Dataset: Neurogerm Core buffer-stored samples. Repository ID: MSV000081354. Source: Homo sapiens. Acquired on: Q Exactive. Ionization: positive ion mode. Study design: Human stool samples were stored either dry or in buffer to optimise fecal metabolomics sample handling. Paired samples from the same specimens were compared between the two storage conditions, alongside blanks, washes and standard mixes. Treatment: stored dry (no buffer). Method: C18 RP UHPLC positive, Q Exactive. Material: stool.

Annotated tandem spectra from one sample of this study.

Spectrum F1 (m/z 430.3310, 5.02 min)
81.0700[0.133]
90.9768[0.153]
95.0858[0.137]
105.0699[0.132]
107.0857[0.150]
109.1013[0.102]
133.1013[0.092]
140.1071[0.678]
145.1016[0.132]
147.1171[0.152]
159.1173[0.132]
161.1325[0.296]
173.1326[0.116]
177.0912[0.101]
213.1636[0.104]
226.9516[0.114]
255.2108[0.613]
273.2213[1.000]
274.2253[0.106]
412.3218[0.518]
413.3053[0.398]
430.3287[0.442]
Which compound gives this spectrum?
Ion formula C27H44NO3+; adduct and structure open. (p = 1.00)

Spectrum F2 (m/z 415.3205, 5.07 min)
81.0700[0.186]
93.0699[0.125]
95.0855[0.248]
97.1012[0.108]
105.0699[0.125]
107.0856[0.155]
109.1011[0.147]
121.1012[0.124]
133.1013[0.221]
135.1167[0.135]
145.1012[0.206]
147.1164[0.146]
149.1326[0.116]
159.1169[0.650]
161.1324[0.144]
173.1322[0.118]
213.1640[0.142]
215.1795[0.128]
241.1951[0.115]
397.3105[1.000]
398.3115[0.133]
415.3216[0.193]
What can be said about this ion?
Ion formula C27H43O3+; adduct and structure open. Class: Steroids and steroid derivatives. (p = 1.00)

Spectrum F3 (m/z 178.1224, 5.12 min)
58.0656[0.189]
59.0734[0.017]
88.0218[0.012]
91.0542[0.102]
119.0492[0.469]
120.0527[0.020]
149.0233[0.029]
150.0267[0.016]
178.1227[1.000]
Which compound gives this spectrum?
Ion formula C11H16NO+; adduct and structure open. (p = 1.00).
Candidates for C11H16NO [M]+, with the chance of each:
(3-formylphenyl)methyl-trimethylazanium, C[N+](C)(C)Cc1cccc(C=O)c1, p=0.34
(2-formylphenyl)methyl-trimethylazanium, C[N+](C)(C)Cc1ccccc1C=O, p=0.27
trimethyl(phenacyl)azanium, C[N+](C)(C)CC(=O)c1ccccc1, p=0.16
(4-formylphenyl)methyl-trimethylazanium, C[N+](C)(C)Cc1ccc(C=O)cc1, p=0.04
not listed, p=0.19

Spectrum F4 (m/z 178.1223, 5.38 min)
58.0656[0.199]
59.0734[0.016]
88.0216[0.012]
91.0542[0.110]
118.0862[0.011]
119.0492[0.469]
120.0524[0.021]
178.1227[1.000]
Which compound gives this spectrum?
Ion formula C11H16NO+; adduct and structure open. Class: Benzene and substituted derivatives. (p = 1.00).
Candidates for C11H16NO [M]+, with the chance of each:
(3-formylphenyl)methyl-trimethylazanium, C[N+](C)(C)Cc1cccc(C=O)c1, p=0.34
(2-formylphenyl)methyl-trimethylazanium, C[N+](C)(C)Cc1ccccc1C=O, p=0.27
trimethyl(phenacyl)azanium, C[N+](C)(C)CC(=O)c1ccccc1, p=0.16
(4-formylphenyl)methyl-trimethylazanium, C[N+](C)(C)Cc1ccc(C=O)cc1, p=0.04
not listed, p=0.19

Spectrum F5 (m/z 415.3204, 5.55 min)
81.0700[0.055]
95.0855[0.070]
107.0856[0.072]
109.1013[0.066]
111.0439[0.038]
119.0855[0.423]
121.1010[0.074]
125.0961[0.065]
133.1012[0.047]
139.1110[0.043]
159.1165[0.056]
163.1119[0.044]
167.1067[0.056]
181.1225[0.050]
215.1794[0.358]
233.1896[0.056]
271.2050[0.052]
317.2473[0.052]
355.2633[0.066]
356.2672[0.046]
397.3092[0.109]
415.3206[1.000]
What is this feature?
Ion formula C27H43O3+; adduct and structure open. (p = 1.00)

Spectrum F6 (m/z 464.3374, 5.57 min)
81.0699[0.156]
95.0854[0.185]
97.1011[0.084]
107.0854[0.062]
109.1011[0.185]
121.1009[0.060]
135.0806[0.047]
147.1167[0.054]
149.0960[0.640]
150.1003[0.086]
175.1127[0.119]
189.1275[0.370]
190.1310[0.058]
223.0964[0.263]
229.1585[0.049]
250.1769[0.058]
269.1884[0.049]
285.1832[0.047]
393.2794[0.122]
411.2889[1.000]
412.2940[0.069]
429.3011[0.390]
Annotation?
C27H46NO5+; most likely C27H42O5 as [M+NH4]+. No structure assigned. (p = 0.93)

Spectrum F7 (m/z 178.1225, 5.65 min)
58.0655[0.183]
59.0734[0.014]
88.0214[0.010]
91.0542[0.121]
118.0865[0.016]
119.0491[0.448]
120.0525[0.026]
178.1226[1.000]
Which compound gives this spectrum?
Ion formula C11H16NO+; adduct and structure open. (p = 1.00).
Candidates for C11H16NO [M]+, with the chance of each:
(3-formylphenyl)methyl-trimethylazanium, C[N+](C)(C)Cc1cccc(C=O)c1, p=0.34
(2-formylphenyl)methyl-trimethylazanium, C[N+](C)(C)Cc1ccccc1C=O, p=0.27
trimethyl(phenacyl)azanium, C[N+](C)(C)CC(=O)c1ccccc1, p=0.16
(4-formylphenyl)methyl-trimethylazanium, C[N+](C)(C)Cc1ccc(C=O)cc1, p=0.04
not listed, p=0.19

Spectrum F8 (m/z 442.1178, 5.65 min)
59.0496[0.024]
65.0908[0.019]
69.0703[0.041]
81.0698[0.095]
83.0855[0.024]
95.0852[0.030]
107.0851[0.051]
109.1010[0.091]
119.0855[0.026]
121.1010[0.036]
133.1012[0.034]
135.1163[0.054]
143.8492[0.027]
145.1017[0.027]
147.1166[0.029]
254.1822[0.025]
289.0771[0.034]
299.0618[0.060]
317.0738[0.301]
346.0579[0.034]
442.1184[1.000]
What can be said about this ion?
[M+Na]+ of C20H19F2N3O5: Dolutegravir, CC1CCOC2Cn3cc(C(=O)NCc4ccc(F)cc4F)c(=O)c(O)c3C(=O)N12, or an isomer much like it. (p = 0.97).
Candidates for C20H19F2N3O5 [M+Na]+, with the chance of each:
Dolutegravir, CC1CCOC2Cn3cc(C(=O)NCc4ccc(F)cc4F)c(=O)c(O)c3C(=O)N12, p=0.26
CC1CCOC2Cn3cc(C(=O)NCc4c(F)cccc4F)c(=O)c(O)c3C(=O)N12, p=0.05
CC(CCO)n1ccn2cc(C(=O)NCc3ccc(F)cc3F)c(=O)c(O)c2c1=O, p=0.04
not listed, p=0.65

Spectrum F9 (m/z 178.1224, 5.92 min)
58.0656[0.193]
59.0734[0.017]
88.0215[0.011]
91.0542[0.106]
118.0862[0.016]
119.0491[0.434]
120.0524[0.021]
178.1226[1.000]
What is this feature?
Ion formula C11H16NO+; adduct and structure open. May be an in-source fragment. (p = 1.00)

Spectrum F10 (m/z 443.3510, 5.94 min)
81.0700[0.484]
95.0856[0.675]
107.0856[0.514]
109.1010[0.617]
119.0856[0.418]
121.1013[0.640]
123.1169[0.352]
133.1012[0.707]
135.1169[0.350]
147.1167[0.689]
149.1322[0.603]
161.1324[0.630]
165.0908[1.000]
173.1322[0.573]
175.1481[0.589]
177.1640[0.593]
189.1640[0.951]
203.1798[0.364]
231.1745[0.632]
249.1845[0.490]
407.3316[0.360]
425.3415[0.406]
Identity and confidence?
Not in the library, but it fragments like Soyaspongenol C (CC1(C)C=CC2(C)CCC3(C)C(=CCC4C5(C)CCC(O)C(C)(CO)C5CCC43C)C2C1) offset by +1.9793 = +O -CH2. Ion C29H47O3+, neutral C29H46O3. Treat the relationship as a lead only.

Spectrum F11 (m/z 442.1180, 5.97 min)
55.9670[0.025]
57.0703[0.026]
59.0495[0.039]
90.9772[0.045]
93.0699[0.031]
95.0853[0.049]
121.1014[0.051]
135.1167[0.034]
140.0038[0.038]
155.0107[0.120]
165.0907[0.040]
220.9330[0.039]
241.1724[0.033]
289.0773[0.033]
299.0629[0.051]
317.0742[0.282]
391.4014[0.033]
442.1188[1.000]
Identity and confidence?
C20H19F2N3O5, seen as [M+Na]+; assigned to Dolutegravir, CC1CCOC2Cn3cc(C(=O)NCc4ccc(F)cc4F)c(=O)c(O)c3C(=O)N12. (p = 0.90).
Candidates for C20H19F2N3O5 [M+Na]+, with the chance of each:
Dolutegravir, CC1CCOC2Cn3cc(C(=O)NCc4ccc(F)cc4F)c(=O)c(O)c3C(=O)N12, p=0.90
not listed, p=0.10

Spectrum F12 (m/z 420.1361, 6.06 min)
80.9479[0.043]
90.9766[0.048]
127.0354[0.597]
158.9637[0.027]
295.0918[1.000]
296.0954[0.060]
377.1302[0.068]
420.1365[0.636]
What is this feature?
[M+H]+ of C20H19F2N3O5: Dolutegravir, CC1CCOC2Cn3cc(C(=O)NCc4ccc(F)cc4F)c(=O)c(O)c3C(=O)N12, or an isomer much like it. Class: Pyridines and derivatives. (p = 1.00).
Candidates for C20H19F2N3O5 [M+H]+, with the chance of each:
Dolutegravir, CC1CCOC2Cn3cc(C(=O)NCc4ccc(F)cc4F)c(=O)c(O)c3C(=O)N12, p=0.47
COc1c2n(cc(C(=O)NCc3ccc(F)cc3F)c1=O)CC1OCC(C)N1C2=O, p=0.04
not listed, p=0.49

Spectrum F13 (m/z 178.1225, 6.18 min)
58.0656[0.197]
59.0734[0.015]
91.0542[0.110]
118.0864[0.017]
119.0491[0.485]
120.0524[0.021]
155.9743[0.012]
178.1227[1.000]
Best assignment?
Ion formula C11H16NO+; adduct and structure open. Class: Benzene and substituted derivatives. (p = 1.00).
Candidates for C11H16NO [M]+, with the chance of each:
(3-formylphenyl)methyl-trimethylazanium, C[N+](C)(C)Cc1cccc(C=O)c1, p=0.34
(2-formylphenyl)methyl-trimethylazanium, C[N+](C)(C)Cc1ccccc1C=O, p=0.27
trimethyl(phenacyl)azanium, C[N+](C)(C)CC(=O)c1ccccc1, p=0.16
(4-formylphenyl)methyl-trimethylazanium, C[N+](C)(C)Cc1ccc(C=O)cc1, p=0.04
not listed, p=0.19

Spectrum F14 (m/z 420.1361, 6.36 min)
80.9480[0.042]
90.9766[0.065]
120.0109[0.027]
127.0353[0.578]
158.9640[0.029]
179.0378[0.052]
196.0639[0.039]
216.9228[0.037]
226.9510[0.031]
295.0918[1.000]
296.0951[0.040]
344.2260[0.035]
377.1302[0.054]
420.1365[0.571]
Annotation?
[M+H]+ of C20H19F2N3O5: Dolutegravir, CC1CCOC2Cn3cc(C(=O)NCc4ccc(F)cc4F)c(=O)c(O)c3C(=O)N12, or an isomer much like it. (p = 0.99).
Candidates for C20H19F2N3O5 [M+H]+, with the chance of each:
Dolutegravir, CC1CCOC2Cn3cc(C(=O)NCc4ccc(F)cc4F)c(=O)c(O)c3C(=O)N12, p=0.47
COc1c2n(cc(C(=O)NCc3ccc(F)cc3F)c1=O)CC1OCC(C)N1C2=O, p=0.04
not listed, p=0.49

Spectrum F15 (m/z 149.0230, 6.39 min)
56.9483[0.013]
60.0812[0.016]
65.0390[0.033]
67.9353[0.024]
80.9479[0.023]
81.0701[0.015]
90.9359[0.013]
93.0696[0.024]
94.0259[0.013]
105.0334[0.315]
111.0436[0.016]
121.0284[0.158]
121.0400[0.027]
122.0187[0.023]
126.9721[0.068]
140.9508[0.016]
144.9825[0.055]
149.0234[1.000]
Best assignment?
Ion formula C8H5O3+; adduct and structure open. (p = 0.99)

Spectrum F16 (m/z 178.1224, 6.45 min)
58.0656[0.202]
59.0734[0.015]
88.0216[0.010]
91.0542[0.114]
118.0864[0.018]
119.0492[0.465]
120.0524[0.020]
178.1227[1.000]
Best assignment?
Ion formula C11H16NO+; adduct and structure open. (p = 1.00).
Candidates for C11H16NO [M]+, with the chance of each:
(3-formylphenyl)methyl-trimethylazanium, C[N+](C)(C)Cc1cccc(C=O)c1, p=0.34
(2-formylphenyl)methyl-trimethylazanium, C[N+](C)(C)Cc1ccccc1C=O, p=0.27
trimethyl(phenacyl)azanium, C[N+](C)(C)CC(=O)c1ccccc1, p=0.16
(4-formylphenyl)methyl-trimethylazanium, C[N+](C)(C)Cc1ccc(C=O)cc1, p=0.04
not listed, p=0.19

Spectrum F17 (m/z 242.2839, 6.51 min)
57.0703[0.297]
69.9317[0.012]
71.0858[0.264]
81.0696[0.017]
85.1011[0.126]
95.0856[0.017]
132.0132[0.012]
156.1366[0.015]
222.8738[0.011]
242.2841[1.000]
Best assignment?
Ion formula C16H36N+; adduct and structure open. Class: Organonitrogen compounds. (p = 1.00)

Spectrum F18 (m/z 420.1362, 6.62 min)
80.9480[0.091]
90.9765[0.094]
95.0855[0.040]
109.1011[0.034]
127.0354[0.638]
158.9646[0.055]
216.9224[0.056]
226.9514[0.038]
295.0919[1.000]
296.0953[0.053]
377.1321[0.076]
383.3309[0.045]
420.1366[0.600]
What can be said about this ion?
[M+H]+ of C20H19F2N3O5: Dolutegravir, CC1CCOC2Cn3cc(C(=O)NCc4ccc(F)cc4F)c(=O)c(O)c3C(=O)N12, or an isomer much like it. (p = 1.00).
Candidates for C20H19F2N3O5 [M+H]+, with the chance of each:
Dolutegravir, CC1CCOC2Cn3cc(C(=O)NCc4ccc(F)cc4F)c(=O)c(O)c3C(=O)N12, p=0.47
COc1c2n(cc(C(=O)NCc3ccc(F)cc3F)c1=O)CC1OCC(C)N1C2=O, p=0.04
not listed, p=0.49

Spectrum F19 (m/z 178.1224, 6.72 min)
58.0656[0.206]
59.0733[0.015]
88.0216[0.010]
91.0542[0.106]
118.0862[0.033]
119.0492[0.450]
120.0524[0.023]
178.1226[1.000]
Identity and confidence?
Ion formula C11H16NO+; adduct and structure open. (p = 1.00).
Candidates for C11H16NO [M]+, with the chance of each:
(3-formylphenyl)methyl-trimethylazanium, C[N+](C)(C)Cc1cccc(C=O)c1, p=0.34
(2-formylphenyl)methyl-trimethylazanium, C[N+](C)(C)Cc1ccccc1C=O, p=0.27
trimethyl(phenacyl)azanium, C[N+](C)(C)CC(=O)c1ccccc1, p=0.16
(4-formylphenyl)methyl-trimethylazanium, C[N+](C)(C)Cc1ccc(C=O)cc1, p=0.04
not listed, p=0.19

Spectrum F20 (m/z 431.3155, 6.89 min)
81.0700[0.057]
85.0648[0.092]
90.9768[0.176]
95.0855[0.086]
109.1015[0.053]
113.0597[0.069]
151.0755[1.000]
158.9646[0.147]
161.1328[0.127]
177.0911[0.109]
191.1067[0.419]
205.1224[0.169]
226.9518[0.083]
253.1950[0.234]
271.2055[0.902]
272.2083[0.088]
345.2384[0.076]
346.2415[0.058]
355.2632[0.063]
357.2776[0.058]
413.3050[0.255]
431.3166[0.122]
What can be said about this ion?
Ion formula C27H43O4+; adduct and structure open. (p = 0.99)

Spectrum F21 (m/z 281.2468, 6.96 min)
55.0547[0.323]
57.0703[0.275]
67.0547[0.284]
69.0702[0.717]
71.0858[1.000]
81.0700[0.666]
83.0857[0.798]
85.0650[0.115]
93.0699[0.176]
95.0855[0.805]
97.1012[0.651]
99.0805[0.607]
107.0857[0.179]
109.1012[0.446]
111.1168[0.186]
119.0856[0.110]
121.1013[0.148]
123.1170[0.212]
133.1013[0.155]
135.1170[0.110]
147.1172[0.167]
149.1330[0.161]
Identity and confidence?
Ion formula C18H33O2+; adduct and structure open. (p = 1.00)

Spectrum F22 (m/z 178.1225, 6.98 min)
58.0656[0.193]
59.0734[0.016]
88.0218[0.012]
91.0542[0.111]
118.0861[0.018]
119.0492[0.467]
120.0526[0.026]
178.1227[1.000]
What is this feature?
Ion formula C11H16NO+; adduct and structure open. (p = 1.00).
Candidates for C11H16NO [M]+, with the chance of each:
(3-formylphenyl)methyl-trimethylazanium, C[N+](C)(C)Cc1cccc(C=O)c1, p=0.34
(2-formylphenyl)methyl-trimethylazanium, C[N+](C)(C)Cc1ccccc1C=O, p=0.27
trimethyl(phenacyl)azanium, C[N+](C)(C)CC(=O)c1ccccc1, p=0.16
(4-formylphenyl)methyl-trimethylazanium, C[N+](C)(C)Cc1ccc(C=O)cc1, p=0.04
not listed, p=0.19

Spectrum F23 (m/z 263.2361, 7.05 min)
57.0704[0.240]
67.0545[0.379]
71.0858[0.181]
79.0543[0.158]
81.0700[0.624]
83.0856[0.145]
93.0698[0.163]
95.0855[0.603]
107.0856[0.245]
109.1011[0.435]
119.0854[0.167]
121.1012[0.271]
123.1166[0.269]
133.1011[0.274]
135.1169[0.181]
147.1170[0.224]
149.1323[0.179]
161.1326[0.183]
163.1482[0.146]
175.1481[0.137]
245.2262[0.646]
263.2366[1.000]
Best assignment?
Ion formula C18H31O+; adduct and structure open. (p = 1.00)

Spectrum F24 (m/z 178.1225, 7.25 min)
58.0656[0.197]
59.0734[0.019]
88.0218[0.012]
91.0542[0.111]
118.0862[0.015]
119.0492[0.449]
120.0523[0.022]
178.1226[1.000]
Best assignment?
Ion formula C11H16NO+; adduct and structure open. Class: Benzene and substituted derivatives. (p = 1.00).
Candidates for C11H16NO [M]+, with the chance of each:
(3-formylphenyl)methyl-trimethylazanium, C[N+](C)(C)Cc1cccc(C=O)c1, p=0.34
(2-formylphenyl)methyl-trimethylazanium, C[N+](C)(C)Cc1ccccc1C=O, p=0.27
trimethyl(phenacyl)azanium, C[N+](C)(C)CC(=O)c1ccccc1, p=0.16
(4-formylphenyl)methyl-trimethylazanium, C[N+](C)(C)Cc1ccc(C=O)cc1, p=0.04
not listed, p=0.19

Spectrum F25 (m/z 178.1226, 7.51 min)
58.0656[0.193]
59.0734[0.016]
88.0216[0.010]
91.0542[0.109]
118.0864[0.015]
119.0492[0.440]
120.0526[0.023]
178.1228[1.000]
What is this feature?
Ion formula C11H16NO+; adduct and structure open. (p = 1.00).
Candidates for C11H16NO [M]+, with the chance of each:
(3-formylphenyl)methyl-trimethylazanium, C[N+](C)(C)Cc1cccc(C=O)c1, p=0.34
(2-formylphenyl)methyl-trimethylazanium, C[N+](C)(C)Cc1ccccc1C=O, p=0.27
trimethyl(phenacyl)azanium, C[N+](C)(C)CC(=O)c1ccccc1, p=0.16
(4-formylphenyl)methyl-trimethylazanium, C[N+](C)(C)Cc1ccc(C=O)cc1, p=0.04
not listed, p=0.19
